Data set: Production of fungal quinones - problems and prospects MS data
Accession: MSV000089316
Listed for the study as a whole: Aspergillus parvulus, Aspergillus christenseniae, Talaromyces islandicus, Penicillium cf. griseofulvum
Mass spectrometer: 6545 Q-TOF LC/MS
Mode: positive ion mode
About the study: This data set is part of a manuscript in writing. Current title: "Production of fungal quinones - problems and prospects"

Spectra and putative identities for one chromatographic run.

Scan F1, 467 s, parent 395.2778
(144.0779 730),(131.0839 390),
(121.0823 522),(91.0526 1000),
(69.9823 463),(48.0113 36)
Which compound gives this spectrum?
No annotation.

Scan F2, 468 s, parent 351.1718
(196.1116 1000) <C14H14N+ (C7H9NO3 lost)>,(196.0960 128) <C10H14NO3+ (C11H9N lost)>,
(181.0875 157) <C13H11N+•>,(168.0805 87) <C12H10N+ (C9H13NO3 lost)>,
(167.0733 229) <C12H9N+•>,(154.0646 109) <C11H8N+ (C10H15NO3 lost)>,
(140.0701 219) <C7H10NO2+>,(98.0588 178) <C5H8NO+>,
(93.0692 71) <C7H9+>,(70.0638 125)
Best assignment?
C21H23N2O3+; most likely C21H22N2O3 as [M+H]+. No structure assigned.

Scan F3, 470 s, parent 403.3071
(85.0282 486) <C4H5O2+>,(83.0484 322) <C5H7O+>,
(81.0323 347) <C5H5O+>,(71.0850 533) <C5H11+>,
(69.0686 178) <C5H9+>,(69.0335 871) <C4H5O+>,
(57.0690 772) <C4H9+>,(55.0534 417) <C4H7+>,
(43.0534 1000) <C3H7+>,(43.0172 342) <C2H3O+>
What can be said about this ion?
C22H43O6+; most likely C22H42O6 as [M+H]+. No structure assigned.
Ranked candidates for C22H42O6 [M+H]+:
- Span 40, CCCCCCCCCCCCCCCC(=O)OCC(O)C1OCC(O)C1O (0.20)
- CCCCCCCCCCCCCCCC(=O)OC1COC(CO)C(O)C1O (0.03)
- something else (0.77)

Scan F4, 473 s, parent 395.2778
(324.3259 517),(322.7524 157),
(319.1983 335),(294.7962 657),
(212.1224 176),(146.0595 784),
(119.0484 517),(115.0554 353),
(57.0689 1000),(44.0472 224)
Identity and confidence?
Unassigned.

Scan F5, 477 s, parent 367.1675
(367.1644 1000) <C21H23N2O4+ (precursor)>,(350.1389 56) <C21H20NO4+ (NH3 lost)>,
(349.1560 165) <C21H21N2O3+ (H2O lost)>,(308.1259 33) <C19H18NO3+ (C2H5NO lost)>,
(266.1187 64),(226.1220 102) <C15H16NO+ (C6H7NO3 lost)>,
(186.0927 31),(160.0741 37),
(129.0684 30),(127.0758 39) <C7H11O2+>
Which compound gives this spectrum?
C21H23N2O4+; most likely C21H22N2O4 as [M+H]+. No structure assigned.
Ranked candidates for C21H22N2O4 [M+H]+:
- Speradine a, CC(=O)C1=C(O)C2C3C4C(=O)N(C)c5cccc(c54)CC3C(C)(C)N2C1=O (0.40)
- something else (0.60)

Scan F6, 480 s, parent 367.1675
(367.1642 1000) <C21H23N2O4+ (precursor)>,(349.1542 149) <C21H21N2O3+ (H2O lost)>,
(325.1542 86) <C19H21N2O3+ (C2H2O lost)>,(266.1188 110),
(226.1220 78) <C15H16NO+ (C6H7NO3 lost)>,(190.0853 58) <C11H12NO2+ (C10H11NO2 lost)>,
(184.0747 40) <C12H10NO+ (C9H13NO3 lost)>,(182.0818 57) <C9H12NO3+ (C12H11NO lost)>,
(154.0511 30) <C10H6N2+•>,(81.0695 48) <C6H9+>
Identity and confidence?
C21H23N2O4+; most likely C21H22N2O4 as [M+H]+. No structure assigned.
Ranked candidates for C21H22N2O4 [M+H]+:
- Speradine a, CC(=O)C1=C(O)C2C3C4C(=O)N(C)c5cccc(c54)CC3C(C)(C)N2C1=O (0.45)
- something else (0.55)

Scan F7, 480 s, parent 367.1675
(349.1562 90) <C21H21N2O3+ (H2O lost)>,(251.0750 97),
(226.1218 300) <C15H16NO+ (C6H7NO3 lost)>,(214.1230 186) <C14H16NO+ (C7H7NO3 lost)>,
(199.1004 132),(190.0850 221) <C11H12NO2+ (C10H11NO2 lost)>,
(184.0752 200) <C12H10NO+ (C9H13NO3 lost)>,(160.0759 1000) <C10H10NO+>,
(140.0720 92),(94.0643 108) <C6H8N+>
What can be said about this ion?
C21H23N2O4+; most likely C21H22N2O4 as [M+H]+. No structure assigned.
Ranked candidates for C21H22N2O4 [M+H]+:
- Speradine a, CC(=O)C1=C(O)C2C3C4C(=O)N(C)c5cccc(c54)CC3C(C)(C)N2C1=O (0.45)
- CC(=O)C1=COCC2C1CC1N(C=O)C2CC12C(=O)N(C)c1ccccc12 (0.04)
- something else (0.51)

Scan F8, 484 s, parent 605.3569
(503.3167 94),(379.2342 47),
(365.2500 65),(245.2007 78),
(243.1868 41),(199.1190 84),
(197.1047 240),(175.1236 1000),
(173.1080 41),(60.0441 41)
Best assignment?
Unknown.

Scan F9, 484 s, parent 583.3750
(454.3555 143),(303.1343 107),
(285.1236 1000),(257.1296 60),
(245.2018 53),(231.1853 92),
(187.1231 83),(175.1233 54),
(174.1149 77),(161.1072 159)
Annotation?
Unassigned.

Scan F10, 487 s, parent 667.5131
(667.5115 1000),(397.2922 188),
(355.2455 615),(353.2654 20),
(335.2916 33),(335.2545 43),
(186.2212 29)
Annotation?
Unassigned.

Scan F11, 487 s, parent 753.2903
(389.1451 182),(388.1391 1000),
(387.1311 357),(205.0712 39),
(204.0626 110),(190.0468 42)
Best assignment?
No annotation.

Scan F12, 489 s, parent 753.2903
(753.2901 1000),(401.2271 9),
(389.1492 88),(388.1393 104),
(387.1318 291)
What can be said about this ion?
Unknown.

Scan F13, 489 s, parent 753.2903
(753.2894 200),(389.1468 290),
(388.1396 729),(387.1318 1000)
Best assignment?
No confident match or formula.

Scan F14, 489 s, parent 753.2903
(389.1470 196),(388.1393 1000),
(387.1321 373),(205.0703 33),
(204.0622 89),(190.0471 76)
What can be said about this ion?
No annotation.

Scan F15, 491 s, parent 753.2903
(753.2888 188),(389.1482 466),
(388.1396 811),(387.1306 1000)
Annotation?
Not annotated.

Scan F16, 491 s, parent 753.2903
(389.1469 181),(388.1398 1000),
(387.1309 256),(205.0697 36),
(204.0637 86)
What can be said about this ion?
No annotation.

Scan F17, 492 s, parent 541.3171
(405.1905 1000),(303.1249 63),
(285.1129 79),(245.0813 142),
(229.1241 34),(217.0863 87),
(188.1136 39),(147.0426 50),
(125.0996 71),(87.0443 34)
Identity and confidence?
Not annotated.

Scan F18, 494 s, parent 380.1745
(349.1549 86),(240.1389 334),
(239.1294 105),(199.0996 733),
(198.0913 632),(196.0968 1000),
(184.0766 140) <C9H11FNO2+ (C8H12N4O2 lost)>,(182.0806 406),
(126.0910 120) <C7H12NO+>,(69.0690 80) <C5H9+>
Which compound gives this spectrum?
Ion C17H23FN5O4+; neutral C17H22FN5O4, RDBE 9; structure open.

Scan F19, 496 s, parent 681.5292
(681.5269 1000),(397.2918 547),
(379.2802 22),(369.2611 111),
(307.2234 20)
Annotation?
No confident match or formula.

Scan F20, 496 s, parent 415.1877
(415.1855 76) <C22H27N2O6+ (precursor)>,(397.1754 1000) <C22H25N2O5+ (H2O lost)>,
(383.1592 139) <C21H23N2O5+ (CH4O lost)>,(365.1476 52) <C21H21N2O4+ (CH6O2 lost)>,
(184.0757 59) <C12H10NO+>,(182.0803 136) <C9H12NO3+>
Identity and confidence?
C22H27N2O6+; most likely C22H26N2O6 as [M+H]+. No structure assigned.

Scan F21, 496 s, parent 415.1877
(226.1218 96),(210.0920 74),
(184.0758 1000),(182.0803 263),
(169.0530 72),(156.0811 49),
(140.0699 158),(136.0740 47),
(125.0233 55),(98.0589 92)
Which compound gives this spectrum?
Unknown.

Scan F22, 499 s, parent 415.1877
(415.1858 85) <C22H27N2O6+ (precursor)>,(397.1754 1000) <C22H25N2O5+ (H2O lost)>,
(383.1597 132) <C21H23N2O5+ (CH4O lost)>,(365.1502 83) <C21H21N2O4+ (CH6O2 lost)>,
(184.0763 59) <C12H10NO+>,(182.0806 179) <C9H12NO3+>
Best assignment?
C22H27N2O6+; most likely C22H26N2O6 as [M+H]+. No structure assigned.

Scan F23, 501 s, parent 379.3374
(379.3358 1000) <C28H43+ (precursor)>,(309.2571 130) <C23H33+ (C5H10 lost)>,
(295.2419 86) <C22H31+ (C6H12 lost)>,(253.1946 254) <C19H25+ (C9H18 lost)>,
(159.1163 133) <C12H15+>,(145.1006 169) <C11H13+>,
(125.1320 396) <C9H17+>,(83.0852 255) <C6H11+>,
(69.0692 561) <C5H9+>,(57.0692 292) <C4H9+>
Best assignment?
The ion is C28H43+. Class: Steroids and steroid derivatives.
Ranked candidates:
- Ergosterol, CC(C)C(C)C=CC(C)C1CCC2C3=CC=C4CC(O)CCC4(C)C3CCC21C as [M+H-H2O]+ (0.26)
- CC(C)C(C)C=CC(C)C1CCC2C3C(O)C=C4CC(O)CCC4(C)C3CCC12C as [M+H-2H2O]+ (0.08)
- CC1=C(C=CC2=CCCC3(C)C2CCC3C(C)C=CC(C)C(C)C)CC(O)CC1 as [M+H-H2O]+ (0.04)
- ergosta-7,22-diene-3beta,6beta-diol, CC(C)C(C)C=CC(C)C1CCC2C3=CC(O)C4CC(O)CCC4(C)C3CCC21C as [M+H-2H2O]+ (0.03)
- something else (0.59)

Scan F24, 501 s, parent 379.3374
(379.3354 56) <C28H43+ (precursor)>,(253.1953 60) <C19H25+ (C9H18 lost)>,
(159.1164 158) <C12H15+>,(147.1164 55) <C11H15+>,
(145.1006 113) <C11H13+>,(125.1320 88) <C9H17+>,
(83.0852 262) <C6H11+>,(81.0695 68) <C6H9+>,
(69.0693 1000) <C5H9+>,(57.0693 334) <C4H9+>
What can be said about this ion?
The ion is C28H43+. Class: Steroids and steroid derivatives.
Ranked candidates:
- Ergosterol, CC(C)C(C)C=CC(C)C1CCC2C3=CC=C4CC(O)CCC4(C)C3CCC21C as [M+H-H2O]+ (0.26)
- CC(C)C(C)C=CC(C)C1CCC2C3C(O)C=C4CC(O)CCC4(C)C3CCC12C as [M+H-2H2O]+ (0.08)
- CC1=C(C=CC2=CCCC3(C)C2CCC3C(C)C=CC(C)C(C)C)CC(O)CC1 as [M+H-H2O]+ (0.04)
- ergosta-7,22-diene-3beta,6beta-diol, CC(C)C(C)C=CC(C)C1CCC2C3=CC(O)C4CC(O)CCC4(C)C3CCC21C as [M+H-2H2O]+ (0.03)
- something else (0.59)

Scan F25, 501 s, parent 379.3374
(379.3364 1000) <C28H43+ (precursor)>,(309.2578 175) <C23H33+ (C5H10 lost)>,
(295.2412 89) <C22H31+ (C6H12 lost)>,(253.1950 243) <C19H25+ (C9H18 lost)>,
(159.1163 106) <C12H15+>,(145.1006 154) <C11H13+>,
(125.1321 398) <C9H17+>,(83.0851 260) <C6H11+>,
(69.0693 609) <C5H9+>,(57.0692 284) <C4H9+>
Identity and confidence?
The ion is C28H43+. Class: Steroids and steroid derivatives.
Ranked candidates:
- Ergosterol, CC(C)C(C)C=CC(C)C1CCC2C3=CC=C4CC(O)CCC4(C)C3CCC21C as [M+H-H2O]+ (0.26)
- CC(C)C(C)C=CC(C)C1CCC2C3C(O)C=C4CC(O)CCC4(C)C3CCC12C as [M+H-2H2O]+ (0.08)
- CC1=C(C=CC2=CCCC3(C)C2CCC3C(C)C=CC(C)C(C)C)CC(O)CC1 as [M+H-H2O]+ (0.04)
- ergosta-7,22-diene-3beta,6beta-diol, CC(C)C(C)C=CC(C)C1CCC2C3=CC(O)C4CC(O)CCC4(C)C3CCC21C as [M+H-2H2O]+ (0.03)
- something else (0.59)

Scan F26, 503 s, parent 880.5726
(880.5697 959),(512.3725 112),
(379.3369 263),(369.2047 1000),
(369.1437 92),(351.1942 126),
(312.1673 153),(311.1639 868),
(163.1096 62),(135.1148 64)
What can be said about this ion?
No confident match or formula.

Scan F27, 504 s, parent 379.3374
(379.3360 1000) <C28H43+ (precursor)>,(309.2576 163) <C23H33+ (C5H10 lost)>,
(295.2417 87) <C22H31+ (C6H12 lost)>,(253.1951 251) <C19H25+ (C9H18 lost)>,
(159.1164 126) <C12H15+>,(145.1007 162) <C11H13+>,
(125.1320 387) <C9H17+>,(83.0854 227) <C6H11+>,
(69.0694 599) <C5H9+>,(57.0694 345) <C4H9+>
Identity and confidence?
The ion is C28H43+. Class: Steroids and steroid derivatives.
Ranked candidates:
- Ergosterol, CC(C)C(C)C=CC(C)C1CCC2C3=CC=C4CC(O)CCC4(C)C3CCC21C as [M+H-H2O]+ (0.26)
- CC(C)C(C)C=CC(C)C1CCC2C3C(O)C=C4CC(O)CCC4(C)C3CCC12C as [M+H-2H2O]+ (0.08)
- CC1=C(C=CC2=CCCC3(C)C2CCC3C(C)C=CC(C)C(C)C)CC(O)CC1 as [M+H-H2O]+ (0.04)
- ergosta-7,22-diene-3beta,6beta-diol, CC(C)C(C)C=CC(C)C1CCC2C3=CC(O)C4CC(O)CCC4(C)C3CCC21C as [M+H-2H2O]+ (0.03)
- something else (0.59)

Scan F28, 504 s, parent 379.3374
(379.3356 59) <C28H43+ (precursor)>,(253.1951 62) <C19H25+ (C9H18 lost)>,
(159.1164 130) <C12H15+>,(145.1010 101) <C11H13+>,
(125.1320 79) <C9H17+>,(95.0847 58) <C7H11+>,
(83.0853 226) <C6H11+>,(81.0697 77) <C6H9+>,
(69.0695 1000) <C5H9+>,(57.0694 248) <C4H9+>
Which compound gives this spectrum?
The ion is C28H43+. Class: Steroids and steroid derivatives.
Ranked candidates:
- Ergosterol, CC(C)C(C)C=CC(C)C1CCC2C3=CC=C4CC(O)CCC4(C)C3CCC21C as [M+H-H2O]+ (0.26)
- CC(C)C(C)C=CC(C)C1CCC2C3C(O)C=C4CC(O)CCC4(C)C3CCC12C as [M+H-2H2O]+ (0.08)
- CC1=C(C=CC2=CCCC3(C)C2CCC3C(C)C=CC(C)C(C)C)CC(O)CC1 as [M+H-H2O]+ (0.04)
- ergosta-7,22-diene-3beta,6beta-diol, CC(C)C(C)C=CC(C)C1CCC2C3=CC(O)C4CC(O)CCC4(C)C3CCC21C as [M+H-2H2O]+ (0.03)
- something else (0.59)

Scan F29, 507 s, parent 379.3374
(379.3361 1000) <C28H43+ (precursor)>,(309.2576 167) <C23H33+ (C5H10 lost)>,
(295.2420 97) <C22H31+ (C6H12 lost)>,(253.1950 254) <C19H25+ (C9H18 lost)>,
(159.1164 120) <C12H15+>,(145.1006 156) <C11H13+>,
(125.1320 409) <C9H17+>,(83.0852 227) <C6H11+>,
(69.0694 594) <C5H9+>,(57.0693 310) <C4H9+>
Identity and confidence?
The ion is C28H43+. Class: Steroids and steroid derivatives.
Ranked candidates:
- Ergosterol, CC(C)C(C)C=CC(C)C1CCC2C3=CC=C4CC(O)CCC4(C)C3CCC21C as [M+H-H2O]+ (0.26)
- CC(C)C(C)C=CC(C)C1CCC2C3C(O)C=C4CC(O)CCC4(C)C3CCC12C as [M+H-2H2O]+ (0.08)
- CC1=C(C=CC2=CCCC3(C)C2CCC3C(C)C=CC(C)C(C)C)CC(O)CC1 as [M+H-H2O]+ (0.04)
- ergosta-7,22-diene-3beta,6beta-diol, CC(C)C(C)C=CC(C)C1CCC2C3=CC(O)C4CC(O)CCC4(C)C3CCC21C as [M+H-2H2O]+ (0.03)
- something else (0.59)

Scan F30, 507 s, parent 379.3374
(379.3357 53) <C28H43+ (precursor)>,(159.1164 138) <C12H15+>,
(147.1169 55) <C11H15+>,(145.1007 117) <C11H13+>,
(125.1319 80) <C9H17+>,(95.0851 66) <C7H11+>,
(83.0853 205) <C6H11+>,(81.0698 60) <C6H9+>,
(69.0695 1000) <C5H9+>,(57.0693 251) <C4H9+>
Which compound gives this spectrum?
The ion is C28H43+. Class: Steroids and steroid derivatives.
Ranked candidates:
- Ergosterol, CC(C)C(C)C=CC(C)C1CCC2C3=CC=C4CC(O)CCC4(C)C3CCC21C as [M+H-H2O]+ (0.26)
- CC(C)C(C)C=CC(C)C1CCC2C3C(O)C=C4CC(O)CCC4(C)C3CCC12C as [M+H-2H2O]+ (0.08)
- CC1=C(C=CC2=CCCC3(C)C2CCC3C(C)C=CC(C)C(C)C)CC(O)CC1 as [M+H-H2O]+ (0.04)
- ergosta-7,22-diene-3beta,6beta-diol, CC(C)C(C)C=CC(C)C1CCC2C3=CC(O)C4CC(O)CCC4(C)C3CCC21C as [M+H-2H2O]+ (0.03)
- something else (0.59)

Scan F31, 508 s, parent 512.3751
(159.1168 99) <C12H15+>,(147.1171 90) <C11H15+>,
(145.1006 95) <C11H13+>,(107.0845 93) <C8H11+>,
(93.0693 138) <C7H9+>,(83.0852 121) <C6H11+>,
(81.0699 87) <C6H9+>,(69.0692 1000) <C5H9+>,
(57.0692 196) <C4H9+>,(55.0538 125) <C4H7+>
Annotation?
The ion is C32H50NO4+.

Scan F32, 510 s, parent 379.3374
(379.3360 61) <C28H43+ (precursor)>,(253.1949 65) <C19H25+ (C9H18 lost)>,
(159.1165 128) <C12H15+>,(145.1007 127) <C11H13+>,
(125.1319 69) <C9H17+>,(95.0847 55) <C7H11+>,
(83.0852 221) <C6H11+>,(81.0696 57) <C6H9+>,
(69.0694 1000) <C5H9+>,(57.0693 246) <C4H9+>
What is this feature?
The ion is C28H43+. Class: Steroids and steroid derivatives.
Ranked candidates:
- Ergosterol, CC(C)C(C)C=CC(C)C1CCC2C3=CC=C4CC(O)CCC4(C)C3CCC21C as [M+H-H2O]+ (0.26)
- CC(C)C(C)C=CC(C)C1CCC2C3C(O)C=C4CC(O)CCC4(C)C3CCC12C as [M+H-2H2O]+ (0.08)
- CC1=C(C=CC2=CCCC3(C)C2CCC3C(C)C=CC(C)C(C)C)CC(O)CC1 as [M+H-H2O]+ (0.04)
- ergosta-7,22-diene-3beta,6beta-diol, CC(C)C(C)C=CC(C)C1CCC2C3=CC(O)C4CC(O)CCC4(C)C3CCC21C as [M+H-2H2O]+ (0.03)
- something else (0.59)

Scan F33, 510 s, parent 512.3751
(159.1163 197) <C12H15+>,(145.1006 161) <C11H13+>,
(121.1013 126) <C9H13+>,(107.0845 157) <C8H11+>,
(93.0694 109) <C7H9+>,(83.0852 229) <C6H11+>,
(81.0697 154) <C6H9+>,(69.0692 1000) <C5H9+>,
(57.0691 126) <C4H9+>,(55.0534 117) <C4H7+>
Best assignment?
The ion is C32H50NO4+. Class: Steroids and steroid derivatives.

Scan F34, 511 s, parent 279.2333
(279.2318 1000) <C18H31O2+ (precursor)>,(261.2204 76) <C18H29O+ (H2O lost)>,
(237.1844 54),(137.1318 127) <C10H17+ (C8H14O2 lost)>,
(123.1163 352) <C9H15+ (C9H16O2 lost)>,(109.1002 313) <C8H13+ (C10H18O2 lost)>,
(97.1008 76) <C7H13+ (C11H18O2 lost)>,(95.0845 281) <C7H11+ (C11H20O2 lost)>,
(81.0696 431) <C6H9+ (C12H22O2 lost)>,(67.0534 268) <C5H7+>
Best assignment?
Level 3: C18H30O2 | [M+H]+ | FA 18:3 or isomer.

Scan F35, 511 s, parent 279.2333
(137.1320 91) <C10H17+ (C8H14O2 lost)>,(123.1168 262) <C9H15+ (C9H16O2 lost)>,
(121.1010 126) <C9H13+ (C9H18O2 lost)>,(109.1001 549) <C8H13+ (C10H18O2 lost)>,
(95.0849 849) <C7H11+ (C11H20O2 lost)>,(83.0850 81) <C6H11+ (C12H20O2 lost)>,
(81.0696 1000) <C6H9+ (C12H22O2 lost)>,(69.0695 84) <C5H9+>,
(67.0534 936) <C5H7+>,(55.0535 106) <C4H7+>
Best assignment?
The ion is C18H31O2+. Class: Fatty Acyls.

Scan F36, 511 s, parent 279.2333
(109.1003 63) <C8H13+ (C10H18O2 lost)>,(105.0689 50),
(95.0852 274) <C7H11+ (C11H20O2 lost)>,(93.0695 104) <C7H9+ (C11H22O2 lost)>,
(91.0539 54),(81.0698 583) <C6H9+ (C12H22O2 lost)>,
(79.0540 216) <C6H7+>,(67.0536 1000) <C5H7+>,
(55.0536 186) <C4H7+>,(41.0381 158)
What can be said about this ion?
[M+H]+ of FA 18:3, C18H30O2; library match, given at the level the spectrum supports.

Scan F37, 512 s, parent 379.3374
(253.1953 66) <C19H25+ (C9H18 lost)>,(159.1166 129) <C12H15+>,
(147.1173 51) <C11H15+>,(145.1008 124) <C11H13+>,
(125.1320 62) <C9H17+>,(95.0848 57) <C7H11+>,
(83.0853 207) <C6H11+>,(81.0698 70) <C6H9+>,
(69.0695 1000) <C5H9+>,(57.0694 229) <C4H9+>
Which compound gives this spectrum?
The ion is C28H43+. Class: Steroids and steroid derivatives.
Ranked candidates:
- Ergosterol, CC(C)C(C)C=CC(C)C1CCC2C3=CC=C4CC(O)CCC4(C)C3CCC21C as [M+H-H2O]+ (0.26)
- CC(C)C(C)C=CC(C)C1CCC2C3C(O)C=C4CC(O)CCC4(C)C3CCC12C as [M+H-2H2O]+ (0.08)
- CC1=C(C=CC2=CCCC3(C)C2CCC3C(C)C=CC(C)C(C)C)CC(O)CC1 as [M+H-H2O]+ (0.04)
- ergosta-7,22-diene-3beta,6beta-diol, CC(C)C(C)C=CC(C)C1CCC2C3=CC(O)C4CC(O)CCC4(C)C3CCC21C as [M+H-2H2O]+ (0.03)
- something else (0.59)

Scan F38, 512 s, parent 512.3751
(159.1161 202) <C12H15+>,(145.1013 92) <C11H13+>,
(131.0853 106) <C10H11+>,(121.1013 128) <C9H13+>,
(95.0846 114) <C7H11+>,(93.0695 114) <C7H9+>,
(83.0856 157) <C6H11+>,(81.0698 121) <C6H9+>,
(69.0692 1000) <C5H9+>,(57.0691 180) <C4H9+>
Identity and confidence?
The ion is C32H50NO4+. Class: Steroids and steroid derivatives.
